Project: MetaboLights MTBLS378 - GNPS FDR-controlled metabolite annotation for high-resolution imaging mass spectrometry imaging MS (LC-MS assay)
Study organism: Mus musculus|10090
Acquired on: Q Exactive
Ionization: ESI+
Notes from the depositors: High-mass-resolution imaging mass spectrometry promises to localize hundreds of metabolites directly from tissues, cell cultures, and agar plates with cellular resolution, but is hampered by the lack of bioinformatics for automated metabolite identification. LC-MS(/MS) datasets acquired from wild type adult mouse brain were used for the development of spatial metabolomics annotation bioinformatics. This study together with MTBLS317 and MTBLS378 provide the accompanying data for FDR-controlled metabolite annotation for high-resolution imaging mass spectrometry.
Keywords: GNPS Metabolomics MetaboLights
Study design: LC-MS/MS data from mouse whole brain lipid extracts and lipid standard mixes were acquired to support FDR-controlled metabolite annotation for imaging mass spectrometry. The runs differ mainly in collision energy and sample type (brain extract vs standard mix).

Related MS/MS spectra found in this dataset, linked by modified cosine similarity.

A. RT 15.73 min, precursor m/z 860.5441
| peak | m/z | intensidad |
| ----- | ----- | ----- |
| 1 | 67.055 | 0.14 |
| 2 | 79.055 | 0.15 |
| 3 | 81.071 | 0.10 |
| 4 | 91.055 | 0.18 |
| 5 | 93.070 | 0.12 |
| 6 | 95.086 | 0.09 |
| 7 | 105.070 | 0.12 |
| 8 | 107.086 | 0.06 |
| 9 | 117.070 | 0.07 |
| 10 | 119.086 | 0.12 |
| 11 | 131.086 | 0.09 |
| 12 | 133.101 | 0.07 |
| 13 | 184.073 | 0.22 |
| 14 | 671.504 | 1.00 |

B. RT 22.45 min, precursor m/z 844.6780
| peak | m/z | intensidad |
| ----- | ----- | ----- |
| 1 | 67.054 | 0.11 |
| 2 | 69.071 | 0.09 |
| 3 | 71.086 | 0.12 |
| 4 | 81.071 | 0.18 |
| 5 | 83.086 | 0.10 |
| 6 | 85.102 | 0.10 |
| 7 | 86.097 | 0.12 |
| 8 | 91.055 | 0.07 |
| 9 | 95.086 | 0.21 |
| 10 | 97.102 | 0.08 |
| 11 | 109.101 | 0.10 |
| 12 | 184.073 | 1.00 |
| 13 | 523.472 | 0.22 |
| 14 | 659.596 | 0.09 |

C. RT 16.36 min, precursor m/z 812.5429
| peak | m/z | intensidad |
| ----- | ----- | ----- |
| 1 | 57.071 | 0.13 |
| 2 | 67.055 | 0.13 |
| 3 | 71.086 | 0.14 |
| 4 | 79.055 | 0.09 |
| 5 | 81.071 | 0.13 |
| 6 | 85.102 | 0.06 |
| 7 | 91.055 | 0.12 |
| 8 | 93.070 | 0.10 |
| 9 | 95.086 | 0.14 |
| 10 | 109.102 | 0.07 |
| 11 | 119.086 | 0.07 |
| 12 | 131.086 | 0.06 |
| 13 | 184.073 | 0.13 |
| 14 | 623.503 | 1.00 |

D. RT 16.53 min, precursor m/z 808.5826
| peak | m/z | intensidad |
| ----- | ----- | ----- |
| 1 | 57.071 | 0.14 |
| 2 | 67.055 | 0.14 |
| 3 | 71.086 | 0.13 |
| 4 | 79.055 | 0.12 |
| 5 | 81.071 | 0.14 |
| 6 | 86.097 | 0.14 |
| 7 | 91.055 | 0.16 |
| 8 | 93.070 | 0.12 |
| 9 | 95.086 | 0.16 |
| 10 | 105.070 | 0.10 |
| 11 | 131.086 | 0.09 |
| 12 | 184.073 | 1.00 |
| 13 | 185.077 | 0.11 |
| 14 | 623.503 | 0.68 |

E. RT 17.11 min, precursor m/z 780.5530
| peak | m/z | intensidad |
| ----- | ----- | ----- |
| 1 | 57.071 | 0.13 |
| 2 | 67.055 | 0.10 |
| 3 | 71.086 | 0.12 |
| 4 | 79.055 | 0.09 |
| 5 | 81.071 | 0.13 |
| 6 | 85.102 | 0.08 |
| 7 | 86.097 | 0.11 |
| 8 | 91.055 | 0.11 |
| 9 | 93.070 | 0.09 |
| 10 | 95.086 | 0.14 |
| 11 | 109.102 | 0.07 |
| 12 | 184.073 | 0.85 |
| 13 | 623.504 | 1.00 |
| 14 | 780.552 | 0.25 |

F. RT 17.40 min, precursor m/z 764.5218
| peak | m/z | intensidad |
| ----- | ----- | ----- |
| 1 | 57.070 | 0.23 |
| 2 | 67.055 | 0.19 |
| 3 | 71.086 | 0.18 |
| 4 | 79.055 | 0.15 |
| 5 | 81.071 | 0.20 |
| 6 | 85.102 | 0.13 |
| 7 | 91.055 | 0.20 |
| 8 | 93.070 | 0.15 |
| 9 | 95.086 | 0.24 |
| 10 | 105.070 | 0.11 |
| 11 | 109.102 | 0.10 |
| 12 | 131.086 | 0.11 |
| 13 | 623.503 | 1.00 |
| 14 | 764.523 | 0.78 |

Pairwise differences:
D = E +C2H4 (28.030)
B = D +C2H12 (36.095)
C = E +O2 (31.990)
C = F +CH4O2 (48.021)
A = C +C4 (48.001)

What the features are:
D: phosphatidylcholine; PC 38:5; C46H82NO8P; [M+H]+.
E: PC 36:5, C44H78NO8P, [M+H]+; phosphatidylcholine by its class-specific fragments.
B: Level 3: PC 40:1 | C48H94NO8P | [M+H]+.
C: Lipid: PG 38:6 (C44H75O10P, [M+NH4]+).
F: Fragments are those of a phosphatidylethanolamine. Mass fits PE 38:6, C43H74NO8P, as [M+H]+.
A: phosphatidylglycerol (or its isomer BMP); PG 42:10; C48H75O10P; [M+NH4]+.
